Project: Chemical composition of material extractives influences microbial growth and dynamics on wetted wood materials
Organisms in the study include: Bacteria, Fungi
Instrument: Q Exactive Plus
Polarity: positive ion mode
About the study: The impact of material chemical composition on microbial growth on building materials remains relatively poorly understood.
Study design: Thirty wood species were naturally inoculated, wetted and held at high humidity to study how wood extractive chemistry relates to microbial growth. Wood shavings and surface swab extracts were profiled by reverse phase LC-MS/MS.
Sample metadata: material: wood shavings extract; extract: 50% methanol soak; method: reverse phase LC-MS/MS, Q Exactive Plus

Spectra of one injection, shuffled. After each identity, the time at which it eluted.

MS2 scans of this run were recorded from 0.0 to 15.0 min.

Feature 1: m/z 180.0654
89.0594   4
91.0539   4 C7H7+ (C2H3NO3 lost)
105.0333   9 C7H5O+ (C2H5NO2 lost)
111.9682   13
119.0489   7 C8H7O+ (CH3NO2 lost)
137.0596   30 C8H9O2+ (HNCO lost)
139.9627   4
147.0441   8
162.0548   5 C9H8NO2+ (H2O lost)
180.0652   100 precursor
ID: Ion C9H10NO3+, likely [M+H]+ of C9H9NO3; structure open. tR 238 s.

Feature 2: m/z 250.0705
161.0958   2
186.0546   4
204.0652   96 C11H10NO3+ (CH2O2 lost)
205.0686   7
214.0494   5 C12H8NO3+ (2 H2O lost)
222.0758   9 C11H12NO4+ (CO lost)
232.0600   51 C12H10NO4+ (H2O lost)
233.0637   4
250.0705   100 precursor
ID: Ion C12H12NO5+, likely [M+H]+ of C12H11NO5; structure open. tR 199 s.

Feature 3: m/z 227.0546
113.9639   14
123.0440   48 C7H7O2+
137.0236   17 C7H5O3+ (C3H6O3 lost)
138.0547   19
145.9296   16
163.0388   26 C9H7O3+ (CH2O2 + H2O lost)
163.9400   15
167.0337   70 C8H7O4+ (C2H4O2 lost)
167.0704   21
191.0336   100 C10H7O4+ (2 H2O lost)
ID: Ion C10H11O6+, likely [M+H]+ of C10H10O6; structure open. tR 210 s.

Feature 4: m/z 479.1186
123.0438   12 C7H7O2+
165.0184   27 C8H5O4+
222.0755   9
231.0288   12 C12H7O5+
235.0230   100 C11H7O6+
249.0389   41 C12H9O6+
277.0342   48 C13H9O7+
291.0497   11 C14H11O7+
327.0695   35 C14H15O9+
471.7303   9
ID: Best ion formula, uncertain: C22H23O12+. tR 215 s.

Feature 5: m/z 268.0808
98.9843   37
113.9639   6
123.0440   7 C7H7O2+
151.0386   5 C8H7O3+
163.0750   5 C10H11O2+
176.0701   15 C10H10NO2+ (C2H4O4 lost)
177.0908   48 C11H13O2+ (CHNO4 lost)
195.1011   70
222.0760   100 C11H12NO4+ (CH2O2 lost)
268.0832   6 precursor
ID: Ion C12H14NO6+, likely [M+H]+ of C12H13NO6; structure open. tR 214 s.

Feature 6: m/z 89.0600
56.9650   18
61.0285   100 C2H5O2+ (C2H4 lost)
70.0651   9
72.0441   17
72.0807   11
73.0509   3
89.0596   4 precursor
ID: Ion formula C4H9O2+; adduct and structure open. Possibly formed in the source. tR 193 s.

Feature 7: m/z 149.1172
59.0493   75 C3H7O+ (C4H10O2 lost)
60.0527   3
73.0647   100 C4H9O+ (C3H8O2 lost)
74.0681   5
121.0284   7
130.9665   2
132.0034   6
ID: Ion C7H17O3+, likely [M+H]+ of C7H16O3; structure open. Class: Organooxygen compounds. tR 206 s.

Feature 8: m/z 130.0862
69.0698   18 C5H9+ (CH3NO2 lost)
71.0490   13 C4H7O+ (C2H5NO lost)
73.0647   45 C4H9O+ (C2H3NO lost)
75.0260   52
84.0442   17 C4H6NO+ (C2H6O lost)
84.0807   100 C5H10N+ (CH2O2 lost)
88.0755   17 C4H10NO+ (C2H2O lost)
88.1120   12
113.9633   16
130.0861   66 precursor
ID: Ion C6H12NO2+, likely [M+H]+ of C6H11NO2; structure open. tR 223 s.

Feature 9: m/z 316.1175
107.0491   19 C7H7O+
121.0646   9 C8H9O+
161.0598   9 C10H9O2+
164.0704   18 C9H10NO2+
235.0750   21 C16H11O2+ (CH7NO3 lost)
253.0856   100 C16H13O3+ (CH5NO2 lost)
254.0888   12
270.0762   49 C15H12NO4+ (C2H6O lost)
270.1125   45 C16H16NO3+ (CH2O2 lost)
316.1178   34 precursor
ID: Ion formula C17H18NO5+; adduct and structure open. tR 240 s.

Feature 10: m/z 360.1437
75.0260   9
105.0335   6 C7H5O+
123.0439   10 C7H7O2+
163.0755   26 C10H11O2+
165.0547   6 C9H9O3+
190.0861   7 C11H12NO2+
191.0697   23 C11H11O3+
208.0969   100 C11H14NO3+
314.1025   22 C17H16NO5+ (C2H6O lost)
342.0955   11
ID: Ion formula C19H22NO6+; adduct and structure open. tR 239 s.

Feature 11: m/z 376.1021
137.0598   5 C8H9O2+
162.0549   5 C9H8NO2+
180.0638   4
206.0445   14 C10H8NO4+
208.0603   29 C10H10NO4+
252.0499   38 C11H10NO6+
284.0913   14 C16H14NO4+ (C2H4O4 lost)
330.0967   100 C17H16NO6+ (CH2O2 lost)
330.1339   5
331.0991   11
ID: Ion formula C18H18NO8+; adduct and structure open. tR 230 s.

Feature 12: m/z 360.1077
123.0441   9 C7H7O2+
151.0393   27 C8H7O3+
152.0707   20 C8H10NO2+
162.0556   8 C9H8NO2+
163.0758   19 C10H11O2+
164.0710   9 C9H10NO2+
208.0966   36 C11H14NO3+
314.1015   100 C17H16NO5+ (CH2O2 lost)
342.0979   16 C18H16NO6+ (H2O lost)
360.1071   20 precursor
ID: Ion C18H18NO7+, likely [M+H]+ of C18H17NO7; structure open. tR 205 s.

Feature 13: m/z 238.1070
59.0494   28 C3H7O+
89.0594   8 C4H9O2+
105.0335   61 C7H5O+
108.0441   66 C6H6NO+
160.9737   7
163.0754   50 C10H11O2+ (C2H5NO2 lost)
191.0585   8
192.1013   81 C11H14NO2+ (CH2O2 lost)
220.0966   100 C12H14NO3+ (H2O lost)
238.1068   52 precursor
ID: Ion C12H16NO4+, likely [M+H]+ of C12H15NO4; structure open. tR 251 s.
Chance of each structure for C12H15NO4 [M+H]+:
CC1OC(=O)C(n2c(C=O)ccc2CO)C1C: 0.20
3-Hydroxycarbofuran, CNC(=O)Oc1cccc2c1OC(C)(C)C2O: 0.07
CC1OC(=O)Cn2c(C=O)ccc2C(O)C1C: 0.05
other: 0.68

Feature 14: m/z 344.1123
89.0595   5 C4H9O2+
133.0857   3
151.0387   15 C8H7O3+
162.0547   6 C9H8NO2+
208.0600   100 C10H10NO4+
209.0636   6
298.1068   7 C17H16NO4+ (CH2O2 lost)
308.0544   3
326.0653   4
344.1117   18 precursor
ID: Ion C18H18NO6+, likely [M+H]+ of C18H17NO6; structure open. tR 201 s.

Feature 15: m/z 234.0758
111.0438   4
155.0701   8
173.0807   12
188.0699   3
189.0206   8
206.0808   100 C11H12NO3+ (CO lost)
207.0842   10
216.0650   4
217.1067   22
234.0756   89 precursor
ID: Ion C12H12NO4+, likely [M+H]+ of C12H11NO4; structure open. tR 195 s.
Chance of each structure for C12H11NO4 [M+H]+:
4,8-dimethoxyquinoline-2-carboxylic acid, COc1cc(C(=O)O)nc2c(OC)cccc12: 0.23
8-methoxy-5-methyl-4-oxo-1H-quinoline-2-carboxylic acid, COc1ccc(C)c2c(=O)cc(C(=O)O)[nH]c12: 0.03
other: 0.74

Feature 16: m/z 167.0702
81.0697   17 C6H9+ (C3H2O3 lost)
93.0697   49 C7H9+ (C2H2O3 lost)
107.0853   44
109.0282   58 C6H5O2+ (C3H6O lost)
123.0438   60 C7H7O2+ (C2H4O lost)
123.1164   25
128.9505   30
133.1010   27
137.0232   23 C7H5O3+ (C2H6 lost)
141.0543   100 C7H9O3+ (C2H2 lost)
ID: Ion formula C9H11O3+; adduct and structure open. tR 238 s.

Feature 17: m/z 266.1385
98.9842   12
161.0594   35 C10H9O2+
164.0704   31 C9H10NO2+
193.0493   47 C10H9O4+ (C4H11N lost)
203.1065   47 C13H15O2+ (CH5NO2 lost)
210.0758   11 C10H12NO4+ (C4H8 lost)
220.1330   97 C13H18NO2+ (CH2O2 lost)
222.1484   29 C13H20NO2+ (CO2 lost)
249.1115   12 C14H17O4+ (NH3 lost)
266.1384   100 precursor
ID: Ion formula C14H20NO4+; adduct and structure open. tR 254 s.

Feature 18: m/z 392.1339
57.0700   2
71.0855   4 C5H11+
149.0232   100 C8H5O3+
150.0268   8
159.8953   2
176.0705   21 C10H10NO2+
188.0707   26 C11H10NO2+
222.0760   19 C11H12NO4+
234.0760   13 C12H12NO4+
305.9996   3
ID: Precursor ion composition C19H22NO8+; no structure assigned. tR 201 s.

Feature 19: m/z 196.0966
81.0334   21 C5H5O+
85.9454   8
113.9400   12
113.9635   16
126.9716   8
137.0595   100 C8H9O2+ (C2H5NO lost)
151.0386   22 C8H7O3+ (C2H7N lost)
153.0542   10 C8H9O3+ (C2H5N lost)
154.0862   8 C8H12NO2+ (C2H2O lost)
163.0751   19
ID: Ion formula C10H14NO3+; adduct and structure open. tR 213 s.

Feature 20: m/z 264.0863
112.0392   100 C5H6NO2+
123.0437   27 C7H7O2+
142.0498   31 C6H8NO3+
147.0439   17 C9H7O2+
154.0498   89 C7H8NO3+
177.0907   14 C11H13O2+ (C2HNO3 lost)
218.1170   14
236.0912   40 C12H14NO4+ (CO lost)
246.0765   13 C13H12NO4+ (H2O lost)
264.0880   56 precursor
ID: Ion C13H14NO5+, likely [M+H]+ of C13H13NO5; structure open. tR 219 s.

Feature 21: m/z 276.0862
105.0182   2 C3H5O4+
111.0076   2 C5H3O3+
115.0387   14 C5H7O3+
129.0179   12 C5H5O4+
133.0495   2 C5H9O4+
139.0021   4
157.0493   49 C7H9O4+
200.0704   10 C12H10NO2+ (C2H4O3 lost)
244.0602   22 C13H10NO4+ (CH4O lost)
276.0862   100 precursor
ID: Best ion formula, uncertain: C14H14NO5+. tR 196 s.

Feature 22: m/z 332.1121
123.0439   5 C7H7O2+
137.0594   3
162.0547   13 C9H8NO2+
164.0704   3
208.0601   100 C10H10NO4+
209.0637   6
251.0696   6 C16H11O3+ (CH7NO3 lost)
269.0804   10 C16H13O4+ (CH5NO2 lost)
286.1068   7 C16H16NO4+ (CH2O2 lost)
332.1117   6 precursor
ID: Ion C17H18NO6+, likely [M+H]+ of C17H17NO6; structure open. Class: Isoquinolines and derivatives. tR 201 s.
Chance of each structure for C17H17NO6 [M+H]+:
O=C(O)C1(Cc2ccc(O)c(O)c2)NCCc2cc(O)c(O)cc21: 0.16
O=C(O)C1Cc2cc(O)c(O)cc2C(Cc2ccc(O)c(O)c2)N1 (in silico): 0.16
other: 0.68

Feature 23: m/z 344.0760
208.0599   19 C10H10NO4+
236.0697   3
280.0597   15 C16H10NO4+ (CH2O2 + H2O lost)
298.1061   7
308.0545   87 C17H10NO5+ (2 H2O lost)
309.0578   11
326.0648   100 C17H12NO6+ (H2O lost)
327.0684   14
ID: Ion C17H14NO7+, likely [M+H]+ of C17H13NO7; structure open. tR 252 s.

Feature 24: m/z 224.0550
113.9635   7
141.9585   7
149.0231   92 C8H5O3+ (C2H5NO2 lost)
150.0264   14
160.0387   5 C9H6NO2+ (CH2O2 + H2O lost)
177.0545   7
178.0495   100 C9H8NO3+ (CH2O2 lost)
178.0842   9
178.1221   6
224.0550   61 precursor
ID: Ion C10H10NO5+, likely [M+H]+ of C10H9NO5; structure open. tR 213 s.
